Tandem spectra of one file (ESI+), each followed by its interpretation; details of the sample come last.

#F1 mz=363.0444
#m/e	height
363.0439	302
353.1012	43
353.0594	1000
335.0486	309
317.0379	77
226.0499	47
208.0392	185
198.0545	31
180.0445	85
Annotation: Unassigned. Elutes at 120 s.

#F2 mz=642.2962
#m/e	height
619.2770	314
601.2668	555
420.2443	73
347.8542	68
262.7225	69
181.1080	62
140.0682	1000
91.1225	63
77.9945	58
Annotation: No confident match or formula. Elutes at 222 s.

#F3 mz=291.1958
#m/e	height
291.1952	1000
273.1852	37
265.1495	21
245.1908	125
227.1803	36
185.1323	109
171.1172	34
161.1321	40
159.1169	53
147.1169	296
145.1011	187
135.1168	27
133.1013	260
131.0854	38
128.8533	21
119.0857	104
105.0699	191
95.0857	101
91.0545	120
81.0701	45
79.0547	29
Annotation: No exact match. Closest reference: 2-[(2R,8S,8aR)-8,8a-dimethyl-2,3,5,6,7,8-hexahydro-1H-naphthalen-2-yl]prop-2-enoic acid, C=C(C(=O)O)C1CC=C2CCCC(C)C2(C)C1 ([M+H]+ 235.1693), shifted by +56.0262 (+C3H4O). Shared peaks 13, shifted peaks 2. Ion C18H27O3+, neutral C18H26O3. The link is tentative. Elutes at 211 s.
Peaks:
79.0547 C6H7+
81.0701 C6H9+
91.0545 C7H7+
95.0857 C7H11+
105.0699 C8H9+
119.0857 C9H11+
131.0854 C10H11+
133.1013 C10H13+
135.1168 C10H15+
145.1011 C11H13+
147.1169 C11H15+
159.1169 C12H15+
161.1321 C12H17+
245.1908 C17H25O+ loss of CH2O2
273.1852 C18H25O2+ loss of H2O
291.1952 C18H27O3+ precursor

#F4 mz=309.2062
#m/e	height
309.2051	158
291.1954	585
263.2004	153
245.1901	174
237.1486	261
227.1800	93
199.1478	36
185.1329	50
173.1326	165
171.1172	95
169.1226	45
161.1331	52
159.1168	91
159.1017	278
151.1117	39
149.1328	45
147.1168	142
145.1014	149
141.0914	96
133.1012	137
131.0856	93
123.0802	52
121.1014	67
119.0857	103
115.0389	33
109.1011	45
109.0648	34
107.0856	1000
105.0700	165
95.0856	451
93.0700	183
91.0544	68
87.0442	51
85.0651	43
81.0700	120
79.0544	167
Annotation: Composition C18H29O4+; not identified further. Estimated probability 0.98. Elutes at 210 s.
Peaks:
79.0544 C6H7+
81.0700 C6H9+
85.0651 C5H9O+
87.0442 C4H7O2+
91.0544 C7H7+
93.0700 C7H9+
95.0856 C7H11+
105.0700 C8H9+
107.0856 C8H11+
109.1011 C8H13+
119.0857 C9H11+
123.0802 C8H11O+
131.0856 C10H11+
133.1012 C10H13+
141.0914 C8H13O2+
145.1014 C11H13+
147.1168 C11H15+
149.1328 C11H17+
159.1017 C8H15O3+
159.1168 C12H15+
161.1331 C12H17+
169.1226 C10H17O2+
173.1326 C13H17+
227.1800 C17H23+ loss of CH6O4
237.1486 C14H21O3+ loss of C4H8O
245.1901 C17H25O+ loss of CH2O2 + H2O
263.2004 C17H27O2+ loss of CH2O2
291.1954 C18H27O3+ loss of H2O
309.2051 C18H29O4+ precursor

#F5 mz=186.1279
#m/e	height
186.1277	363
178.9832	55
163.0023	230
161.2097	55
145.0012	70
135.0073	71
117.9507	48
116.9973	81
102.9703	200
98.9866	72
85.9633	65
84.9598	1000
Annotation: Unassigned. Elutes at 172 s.

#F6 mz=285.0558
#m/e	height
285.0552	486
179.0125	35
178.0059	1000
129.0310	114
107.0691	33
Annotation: Unassigned. Elutes at 146 s.

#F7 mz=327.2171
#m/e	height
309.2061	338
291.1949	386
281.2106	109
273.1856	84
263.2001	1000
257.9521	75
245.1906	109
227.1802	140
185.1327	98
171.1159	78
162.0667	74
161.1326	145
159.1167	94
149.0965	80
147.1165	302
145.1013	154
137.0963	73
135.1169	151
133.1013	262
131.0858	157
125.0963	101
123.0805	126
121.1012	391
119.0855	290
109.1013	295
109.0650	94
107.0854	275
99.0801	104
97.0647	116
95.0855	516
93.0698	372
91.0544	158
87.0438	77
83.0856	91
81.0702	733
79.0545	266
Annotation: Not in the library, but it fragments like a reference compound (O=C(O)CCCCCCCCCCC(=O)CCCCC(=O)O) offset by +12.0000 = +C. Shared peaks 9, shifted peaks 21. Ion C18H31O5+, neutral C18H30O5. The link is tentative. Elutes at 184 s.
Peaks:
79.0545 C6H7+
81.0702 C6H9+
83.0856 C6H11+
91.0544 C7H7+
93.0698 C7H9+
95.0855 C7H11+
97.0647 C6H9O+
107.0854 C8H11+
109.0650 C7H9O+
109.1013 C8H13+
119.0855 C9H11+
123.0805 C8H11O+
131.0858 C10H11+
133.1013 C10H13+
135.1169 C10H15+
137.0963 C9H13O+
145.1013 C11H13+
147.1165 C11H15+
149.0965 C10H13O+
159.1167 C12H15+
161.1326 C12H17+
227.1802 C17H23+
245.1906 C17H25O+ loss of CH6O4
263.2001 C17H27O2+ loss of CH2O2 + H2O
273.1856 C18H25O2+ loss of 3 H2O
291.1949 C18H27O3+ loss of 2 H2O
309.2061 C18H29O4+ loss of H2O

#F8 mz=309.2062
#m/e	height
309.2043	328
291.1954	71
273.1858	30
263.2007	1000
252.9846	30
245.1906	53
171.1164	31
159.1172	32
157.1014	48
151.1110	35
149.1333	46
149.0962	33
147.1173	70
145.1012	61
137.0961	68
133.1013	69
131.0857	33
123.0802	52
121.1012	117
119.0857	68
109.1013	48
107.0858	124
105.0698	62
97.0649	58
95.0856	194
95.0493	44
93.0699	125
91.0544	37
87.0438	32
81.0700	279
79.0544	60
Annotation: Tentative composition C18H29O4+. Estimated probability 0.85. Elutes at 195 s.
Peaks:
79.0544 C6H7+
81.0700 C6H9+
93.0699 C7H9+
95.0493 C6H7O+
95.0856 C7H11+
97.0649 C6H9O+
105.0698 C8H9+
107.0858 C8H11+
109.1013 C8H13+
119.0857 C9H11+
123.0802 C8H11O+
133.1013 C10H13+
137.0961 C9H13O+
145.1012 C11H13+
147.1173 C11H15+
149.1333 C11H17+
157.1014 C12H13+
245.1906 C17H25O+ loss of CH2O2 + H2O
263.2007 C17H27O2+ loss of CH2O2
291.1954 C18H27O3+ loss of H2O
309.2043 C18H29O4+ precursor

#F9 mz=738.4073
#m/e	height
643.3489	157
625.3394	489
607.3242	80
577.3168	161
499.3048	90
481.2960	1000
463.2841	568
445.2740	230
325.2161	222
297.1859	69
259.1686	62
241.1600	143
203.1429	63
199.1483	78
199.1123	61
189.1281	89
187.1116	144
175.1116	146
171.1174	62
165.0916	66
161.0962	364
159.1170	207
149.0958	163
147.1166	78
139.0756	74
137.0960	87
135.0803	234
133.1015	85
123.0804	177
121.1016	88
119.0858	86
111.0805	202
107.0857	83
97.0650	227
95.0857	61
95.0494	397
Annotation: C38H56O13, [M+NH4]+: Cucurbitacin B 2-O-beta-D-glucoside or an isomer (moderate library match). O(C(C)=O)C(C)(C)C=CC(=O)C(C)(O)C1C(O)CC2(C)C3CC=C4C(CC(OC5OC(CO)C(O)C(O)C5O)C(=O)C4(C)C)C3(C)C(=O)CC12C. Elutes at 209 s.
Peaks:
95.0494 C6H7O+
95.0857 C7H11+
97.0650 C6H9O+
107.0857 C8H11+
111.0805 C7H11O+
119.0858 C9H11+
123.0804 C8H11O+
133.1015 C10H13+
135.0803 C9H11O+
137.0960 C9H13O+
139.0756 C8H11O2+
147.1166 C11H15+
149.0958 C10H13O+
159.1170 C12H15+
161.0962 C11H13O+
165.0916 C10H13O2+
171.1174 C13H15+
175.1116 C12H15O+
187.1116 C13H15O+
189.1281 C13H17O+
199.1483 C15H19+
203.1429 C14H19O+
297.1859 C20H25O2+
325.2161 C22H29O2+
481.2960 C30H41O5+

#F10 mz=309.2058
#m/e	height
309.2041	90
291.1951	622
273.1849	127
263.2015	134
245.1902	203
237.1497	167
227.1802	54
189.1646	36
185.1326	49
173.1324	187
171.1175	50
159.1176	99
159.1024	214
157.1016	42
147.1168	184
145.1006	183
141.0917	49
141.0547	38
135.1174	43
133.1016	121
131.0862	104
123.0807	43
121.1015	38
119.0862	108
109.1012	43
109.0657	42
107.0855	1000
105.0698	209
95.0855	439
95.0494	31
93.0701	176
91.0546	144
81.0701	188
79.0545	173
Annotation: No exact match. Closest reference: FA 18:2;O3 ([M+H-2H2O]+ 293.2111), shifted by +15.9949 (+O). (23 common, 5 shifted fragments) Ion formula C18H29O4+. The scaffold is a hypothesis. Elutes at 205 s.
Peaks:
79.0545 C6H7+
81.0701 C6H9+
91.0546 C7H7+
93.0701 C7H9+
95.0494 C6H7O+
95.0855 C7H11+
105.0698 C8H9+
107.0855 C8H11+
109.0657 C7H9O+
109.1012 C8H13+
119.0862 C9H11+
123.0807 C8H11O+
131.0862 C10H11+
133.1016 C10H13+
135.1174 C10H15+
141.0917 C8H13O2+
145.1006 C11H13+
147.1168 C11H15+
159.1176 C12H15+
173.1324 C13H17+
245.1902 C17H25O+ loss of CH2O2 + H2O
263.2015 C17H27O2+ loss of CH2O2
273.1849 C18H25O2+ loss of 2 H2O
291.1951 C18H27O3+ loss of H2O
309.2041 C18H29O4+ precursor

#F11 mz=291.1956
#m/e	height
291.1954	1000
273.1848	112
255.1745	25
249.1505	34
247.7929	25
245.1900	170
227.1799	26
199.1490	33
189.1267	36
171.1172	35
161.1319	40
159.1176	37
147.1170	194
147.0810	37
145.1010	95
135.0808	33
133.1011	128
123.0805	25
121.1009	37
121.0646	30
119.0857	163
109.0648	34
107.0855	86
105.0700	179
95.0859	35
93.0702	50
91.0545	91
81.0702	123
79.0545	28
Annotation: Composition C18H27O3+; not identified further. Estimated probability 1.00. Elutes at 227 s.
Peaks:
79.0545 C6H7+
81.0702 C6H9+
91.0545 C7H7+
93.0702 C7H9+
95.0859 C7H11+
105.0700 C8H9+
107.0855 C8H11+
109.0648 C7H9O+
119.0857 C9H11+
121.0646 C8H9O+
123.0805 C8H11O+
133.1011 C10H13+
135.0808 C9H11O+
145.1010 C11H13+
147.0810 C10H11O+
147.1170 C11H15+
159.1176 C12H15+
161.1319 C12H17+
171.1172 C13H15+
189.1267 C13H17O+
199.1490 C15H19+ loss of C3H8O3
227.1799 C17H23+ loss of CH2O2 + H2O
245.1900 C17H25O+ loss of CH2O2
255.1745 C18H23O+ loss of 2 H2O
273.1848 C18H25O2+ loss of H2O
291.1954 C18H27O3+ precursor

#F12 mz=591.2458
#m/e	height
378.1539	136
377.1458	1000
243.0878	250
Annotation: Unknown. Elutes at 212 s.

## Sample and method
Source: Cucumis melo
Instrument: Q Exactive
Sample metadata: material: root, end section; time: 5 days
Title: bacterized roots
MassIVE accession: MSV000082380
